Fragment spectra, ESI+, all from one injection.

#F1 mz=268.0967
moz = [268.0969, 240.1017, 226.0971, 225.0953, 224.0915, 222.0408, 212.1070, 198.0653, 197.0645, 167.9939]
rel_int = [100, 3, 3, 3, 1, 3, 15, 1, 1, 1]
Fragments: 240.1017 C15H14NO2+, 212.1070 C14H14NO+. Composition C16H14NO3+; not identified further. Likely class: Coumarins and derivatives. Possibly formed in the source. RT = 16.0 min

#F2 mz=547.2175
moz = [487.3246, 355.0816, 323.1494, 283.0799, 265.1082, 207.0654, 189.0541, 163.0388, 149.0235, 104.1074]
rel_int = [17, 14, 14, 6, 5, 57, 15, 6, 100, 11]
Ion C28H35O11+, likely [M+H]+ of C28H34O11; structure open. This ion alone may not settle the call. RT = 16.1 min

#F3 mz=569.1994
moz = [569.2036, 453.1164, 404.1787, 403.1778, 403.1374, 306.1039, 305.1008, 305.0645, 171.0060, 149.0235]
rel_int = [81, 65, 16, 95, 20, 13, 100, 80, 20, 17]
No annotation. RT = 16.1 min

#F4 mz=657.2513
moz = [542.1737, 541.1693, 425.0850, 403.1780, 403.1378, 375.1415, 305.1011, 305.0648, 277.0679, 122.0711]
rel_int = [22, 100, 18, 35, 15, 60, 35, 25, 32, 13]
Ion C32H42NaO13+, likely [M+Na]+ of C32H42O13; structure open. RT = 16.1 min

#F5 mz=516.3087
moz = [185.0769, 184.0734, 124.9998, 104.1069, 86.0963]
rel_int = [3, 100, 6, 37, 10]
Fragments are those of a lysophosphatidylcholine. Mass fits LPC 18:4, C26H46NO7P, as [M+H]+. The chain is known only by its carbons and double bonds. RT = 16.3 min

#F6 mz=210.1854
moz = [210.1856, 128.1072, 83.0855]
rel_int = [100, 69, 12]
Peaks explained: 128.1072 C7H14NO+, 83.0855 C6H11+. Ion C13H24NO+, likely [M+H]+ of C13H23NO; structure open. RT = 16.3 min.
Possible structures for C13H23NO [M+H]+ (probability): N,N-dicyclohexylformamide, O=CN(C1CCCCC1)C1CCCCC1 (40%) | N-cyclohexylcyclohexanecarboxamide, O=C(NC1CCCCC1)C1CCCCC1 (7%) | not listed (53%)

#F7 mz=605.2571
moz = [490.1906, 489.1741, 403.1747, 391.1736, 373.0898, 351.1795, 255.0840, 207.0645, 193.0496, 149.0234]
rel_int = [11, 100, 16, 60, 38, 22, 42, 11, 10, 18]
Peaks explained: 489.1741 C23H30NaO10+, 391.1736 C19H28NaO7+, 373.0898 C17H18NaO8+, 255.0840 C10H16NaO6+. Ion C29H42NaO12+, likely [M+Na]+ of C29H42O12; structure open. RT = 16.4 min

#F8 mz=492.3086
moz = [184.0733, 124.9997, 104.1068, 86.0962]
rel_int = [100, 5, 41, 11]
Fragments: 184.0733 C5H15NO4P+, 104.1068 C5H14NO+. LPC 16:2, C24H46NO7P, [M+H]+; lysophosphatidylcholine by its class-specific fragments. RT = 16.5 min

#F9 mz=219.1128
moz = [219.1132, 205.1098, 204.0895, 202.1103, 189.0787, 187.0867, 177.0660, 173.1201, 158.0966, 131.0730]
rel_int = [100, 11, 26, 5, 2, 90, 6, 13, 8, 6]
Fragments: 187.0867 C11H11N2O+, 177.0660 C9H9N2O2+, 158.0966 C11H12N+. Ion C12H15N2O2+, likely [M+H]+ of C12H14N2O2; structure open. RT = 16.6 min.
Possible structures for C12H14N2O2 [M+H]+ (probability): 2,2,4-trimethyl-6-nitro-1H-quinoline, CC1=CC(C)(C)Nc2ccc([N+](=O)[O-])cc21 (31%) | 2,2,4-trimethyl-7-nitro-1H-quinoline, CC1=CC(C)(C)Nc2cc([N+](=O)[O-])ccc21 (21%) | 1,3,3-trimethyl-2-methylidene-5-nitroindole, C=C1N(C)c2ccc([N+](=O)[O-])cc2C1(C)C (6%) | not listed (42%)

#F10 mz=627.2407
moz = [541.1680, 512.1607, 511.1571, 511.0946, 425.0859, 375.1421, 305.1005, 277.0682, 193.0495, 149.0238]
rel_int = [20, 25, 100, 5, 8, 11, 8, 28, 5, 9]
Ion C31H40NaO12+, likely [M+Na]+ of C31H40O12; structure open. RT = 16.7 min

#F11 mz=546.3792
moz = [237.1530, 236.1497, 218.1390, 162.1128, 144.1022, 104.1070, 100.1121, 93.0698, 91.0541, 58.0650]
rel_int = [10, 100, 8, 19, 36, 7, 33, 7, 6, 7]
Fragment formulas: 236.1497 C10H22NO5+, 144.1022 C7H14NO2+, 100.1121 C6H14N+. [M+H]+ of LDGTS 22:6, C32H51NO6 (rule-based lipid annotation). Double-bond position and branching are not determined. RT = 16.8 min

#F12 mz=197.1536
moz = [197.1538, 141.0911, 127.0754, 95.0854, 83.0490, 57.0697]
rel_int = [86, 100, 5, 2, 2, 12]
Composition C12H21O2+; not identified further. RT = 16.8 min

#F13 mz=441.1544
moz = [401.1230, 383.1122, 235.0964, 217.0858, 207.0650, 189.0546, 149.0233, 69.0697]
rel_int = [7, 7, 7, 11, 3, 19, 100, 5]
Main product ions: 401.1230 C21H21O8+, 383.1122 C21H19O7+, 235.0964 C13H15O4+, 217.0858 C13H13O3+, 189.0546 C11H9O3+, 149.0233 C8H5O3+. Composition C24H25O8+; not identified further. RT = 16.8 min

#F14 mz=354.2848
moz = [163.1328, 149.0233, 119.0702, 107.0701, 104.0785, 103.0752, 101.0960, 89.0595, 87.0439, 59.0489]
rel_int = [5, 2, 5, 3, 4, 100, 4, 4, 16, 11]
Peaks explained: 163.1328 C8H19O3+, 103.0752 C5H11O2+, 87.0439 C4H7O2+, 59.0489 C3H7O+. Ion C17H40NO6+, likely [M+NH4]+ of C17H36O6; structure open. Likely class: Organooxygen compounds. RT = 16.9 min.
Possible structures for C17H36O6 [M+NH4]+ (probability): CCCCOCCOCCOCOCCOCCOCCCC (42%) | not listed (58%)

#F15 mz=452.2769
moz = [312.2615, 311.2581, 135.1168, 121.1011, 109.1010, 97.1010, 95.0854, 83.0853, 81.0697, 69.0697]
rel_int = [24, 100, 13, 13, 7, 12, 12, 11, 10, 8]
lysophosphatidylethanolamine; LPE 16:1; C21H42NO7P; [M+H]+. RT = 16.9 min

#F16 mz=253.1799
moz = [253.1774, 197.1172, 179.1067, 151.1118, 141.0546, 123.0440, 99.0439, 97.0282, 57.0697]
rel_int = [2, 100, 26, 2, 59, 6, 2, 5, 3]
Ion C15H25O3+, likely [M+H]+ of C15H24O3; structure open. RT = 17.0 min.
Possible structures for C15H24O3 [M+H]+ (probability): 5,7-ditert-butyl-8-oxabicyclo[3.2.1]octane-3,6-dione, CC(C)(C)C1C(=O)C2(C(C)(C)C)CC(=O)CC1O2 (9%) | CC(C)(C)CC(=O)C=CC=CC(=O)OC(C)(C)C (in silico) (4%) | not listed (87%)

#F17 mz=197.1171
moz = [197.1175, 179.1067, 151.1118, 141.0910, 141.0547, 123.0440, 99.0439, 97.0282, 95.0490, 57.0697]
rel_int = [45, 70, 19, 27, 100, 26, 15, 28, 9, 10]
Main product ions: 179.1067 C11H15O2+, 141.0547 C7H9O3+, 97.0282 C5H5O2+. Composition C11H17O3+; not identified further. RT = 17.0 min

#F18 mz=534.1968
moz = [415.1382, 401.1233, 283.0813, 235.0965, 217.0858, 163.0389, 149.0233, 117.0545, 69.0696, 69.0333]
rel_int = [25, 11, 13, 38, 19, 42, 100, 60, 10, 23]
Composition C26H32NO11+; not identified further. RT = 17.1 min

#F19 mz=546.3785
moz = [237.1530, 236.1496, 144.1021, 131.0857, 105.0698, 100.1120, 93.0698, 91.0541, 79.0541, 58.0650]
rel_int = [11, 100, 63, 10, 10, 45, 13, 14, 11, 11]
Lipid: LDGTS 22:6 (C32H51NO6, [M+H]+). RT = 17.1 min

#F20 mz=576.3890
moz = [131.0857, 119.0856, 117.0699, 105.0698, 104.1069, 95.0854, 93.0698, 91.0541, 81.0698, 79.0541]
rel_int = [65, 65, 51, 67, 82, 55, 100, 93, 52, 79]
Composition C33H54NO7+; not identified further. RT = 17.2 min

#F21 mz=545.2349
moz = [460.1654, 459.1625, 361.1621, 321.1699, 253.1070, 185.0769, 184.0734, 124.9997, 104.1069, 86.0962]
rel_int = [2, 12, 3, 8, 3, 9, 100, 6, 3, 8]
Unassigned. RT = 17.5 min

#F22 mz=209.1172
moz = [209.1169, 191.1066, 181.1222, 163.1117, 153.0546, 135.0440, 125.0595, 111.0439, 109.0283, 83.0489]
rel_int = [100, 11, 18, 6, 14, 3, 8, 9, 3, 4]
Composition C12H17O3+; not identified further. RT = 17.8 min

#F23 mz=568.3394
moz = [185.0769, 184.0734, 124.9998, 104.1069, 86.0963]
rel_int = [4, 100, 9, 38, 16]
[M+H]+ of LPC 22:6, C30H50NO7P (rule-based lipid annotation). RT = 17.9 min

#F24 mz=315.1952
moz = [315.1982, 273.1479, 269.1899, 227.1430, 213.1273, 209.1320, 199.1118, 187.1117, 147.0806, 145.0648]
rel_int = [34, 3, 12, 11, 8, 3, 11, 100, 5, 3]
[M+H]+ of 1,4a-dimethyl-9-oxo-7-propan-2-yl-3,4,10,10a-tetrahydro-2H-phenanthrene-1-carboxylic acid (C20H26O3); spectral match. CC(C)c1ccc2c(c1)C(=O)CC1C(C)(C(=O)O)CCCC21C. RT = 18.0 min

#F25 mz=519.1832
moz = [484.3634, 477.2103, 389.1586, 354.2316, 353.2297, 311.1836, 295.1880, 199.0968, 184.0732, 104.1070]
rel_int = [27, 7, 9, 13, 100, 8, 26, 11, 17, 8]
No annotation. RT = 18.1 min

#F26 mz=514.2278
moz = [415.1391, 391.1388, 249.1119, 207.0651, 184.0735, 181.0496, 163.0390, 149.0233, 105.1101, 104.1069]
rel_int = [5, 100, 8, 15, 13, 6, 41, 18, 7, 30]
No annotation. RT = 18.1 min

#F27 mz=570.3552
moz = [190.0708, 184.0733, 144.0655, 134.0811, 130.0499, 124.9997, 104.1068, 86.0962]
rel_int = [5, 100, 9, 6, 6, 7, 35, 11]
LPC 22:5, C30H52NO7P, [M+H]+; lysophosphatidylcholine by its class-specific fragments. RT = 18.2 min

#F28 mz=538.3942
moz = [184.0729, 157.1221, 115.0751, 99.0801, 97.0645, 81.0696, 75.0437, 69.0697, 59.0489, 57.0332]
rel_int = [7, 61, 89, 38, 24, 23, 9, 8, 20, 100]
Fragment formulas: 157.1221 C9H17O2+, 115.0751 C6H11O2+, 57.0332 C3H5O+. Ion C27H56NO9+, likely [M+NH4]+ of C27H52O9; structure open. Likely class: Organooxygen compounds. RT = 18.3 min

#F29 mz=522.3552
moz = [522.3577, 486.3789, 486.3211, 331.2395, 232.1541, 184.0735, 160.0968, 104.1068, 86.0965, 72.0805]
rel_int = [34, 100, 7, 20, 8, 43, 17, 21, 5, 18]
[M+H]+ of LPC 18:1, C26H52NO7P (rule-based lipid annotation). RT = 18.5 min

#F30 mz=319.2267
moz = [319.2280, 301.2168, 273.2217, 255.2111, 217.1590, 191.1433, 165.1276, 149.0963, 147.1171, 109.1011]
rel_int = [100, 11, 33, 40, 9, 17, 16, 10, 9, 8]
Ion C20H31O3+, likely [M+H]+ of C20H30O3; structure open. RT = 18.6 min

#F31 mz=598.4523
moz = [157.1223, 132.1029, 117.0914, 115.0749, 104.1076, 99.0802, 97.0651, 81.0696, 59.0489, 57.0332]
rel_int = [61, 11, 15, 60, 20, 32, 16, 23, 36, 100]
Main product ions: 157.1223 C9H17O2+, 115.0749 C6H11O2+, 59.0489 C3H7O+, 57.0332 C3H5O+. Ion C30H64NO10+, likely [M+NH4]+ of C30H60O10; structure open. RT = 18.6 min.
Possible structures for C30H60O10 [M+NH4]+ (probability): C=CCOCC(C)OCC(C)OCC(C)OCC(C)OCC(C)OCC(C)OCC(C)OCC(C)OCC(C)O (in silico) (18%) | C=CCOC(C)COC(C)COC(C)COC(C)COC(C)COC(C)COC(C)COC(C)COC(C)CO (in silico) (5%) | not listed (77%)

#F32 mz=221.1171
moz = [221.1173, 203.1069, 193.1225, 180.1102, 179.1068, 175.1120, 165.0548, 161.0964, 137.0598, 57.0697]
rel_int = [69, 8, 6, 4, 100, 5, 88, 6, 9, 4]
Composition C13H17O3+; not identified further. RT = 18.6 min

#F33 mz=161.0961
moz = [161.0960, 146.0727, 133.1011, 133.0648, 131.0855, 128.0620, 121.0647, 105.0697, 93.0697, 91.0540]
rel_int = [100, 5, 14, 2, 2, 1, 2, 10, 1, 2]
Assigned ions: 133.1011 C10H13+, 133.0648 C9H9O+, 105.0697 C8H9+. Composition C11H13O+; not identified further. RT = 18.7 min

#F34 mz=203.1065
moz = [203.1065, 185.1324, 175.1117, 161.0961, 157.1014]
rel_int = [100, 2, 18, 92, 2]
Main product ions: 175.1117 C12H15O+, 161.0961 C11H13O+. Composition C13H15O2+; not identified further. RT = 18.7 min

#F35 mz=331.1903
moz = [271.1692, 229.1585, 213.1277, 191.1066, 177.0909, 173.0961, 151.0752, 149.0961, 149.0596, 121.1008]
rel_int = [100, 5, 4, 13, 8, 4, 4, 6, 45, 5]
Assigned ions: 271.1692 C18H23O2+, 229.1585 C16H21O+, 191.1066 C12H15O2+, 177.0909 C11H13O2+, 149.0961 C10H13O+, 149.0596 C9H9O2+. Composition C20H27O4+; not identified further. RT = 18.7 min

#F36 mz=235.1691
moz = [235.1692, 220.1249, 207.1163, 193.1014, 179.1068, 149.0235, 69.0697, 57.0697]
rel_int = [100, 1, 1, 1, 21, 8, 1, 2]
Main product ions: 179.1068 C11H15O2+, 69.0697 C5H9+, 57.0697 C4H9+. Ion C15H23O2+, likely [M+H]+ of C15H22O2; structure open. RT = 18.7 min.
Possible structures for C15H22O2 [M+H]+ (probability): 3,5-Ditert-butyl-4-hydroxybenzaldehyde, CC(C)(C)c1cc(C=O)cc(C(C)(C)C)c1O (50%) | 3,5-Di-tert-butylsalicylaldehyde, CC(C)(C)c1cc(C=O)c(O)c(C(C)(C)C)c1 (18%) | 3,5-Di-tert-butylbenzoic acid, CC(C)(C)c1cc(C(=O)O)cc(C(C)(C)C)c1 (4%) | not listed (28%)

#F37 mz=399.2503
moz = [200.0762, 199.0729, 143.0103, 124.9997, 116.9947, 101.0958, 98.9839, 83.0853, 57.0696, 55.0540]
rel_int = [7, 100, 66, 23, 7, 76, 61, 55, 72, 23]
[M+H]+ of Tri(butoxyethyl)phosphate (C18H39O7P); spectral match. CCCCOCCOP(=O)(OCCOCCCC)OCCOCCCC. RT = 18.9 min

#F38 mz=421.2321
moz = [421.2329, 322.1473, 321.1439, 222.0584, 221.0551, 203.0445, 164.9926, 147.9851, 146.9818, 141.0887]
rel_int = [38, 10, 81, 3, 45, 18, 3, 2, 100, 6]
Ion C18H39NaO7P+, likely [M+Na]+ of C18H39O7P; structure open. RT = 18.9 min.
Possible structures for C18H39O7P [M+Na]+ (probability): Tri(butoxyethyl)phosphate, CCCCOCCOP(=O)(OCCOCCCC)OCCOCCCC (17%) | not listed (83%)

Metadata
Source given for the study: environmental samples
Mass spectrometer: Q Exactive
Preparation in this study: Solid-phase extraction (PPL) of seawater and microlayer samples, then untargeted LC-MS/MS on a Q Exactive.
Material: total organic matter
Extract: solid-phase extraction (PPL)
Setting: seaspray mesocosm
Title: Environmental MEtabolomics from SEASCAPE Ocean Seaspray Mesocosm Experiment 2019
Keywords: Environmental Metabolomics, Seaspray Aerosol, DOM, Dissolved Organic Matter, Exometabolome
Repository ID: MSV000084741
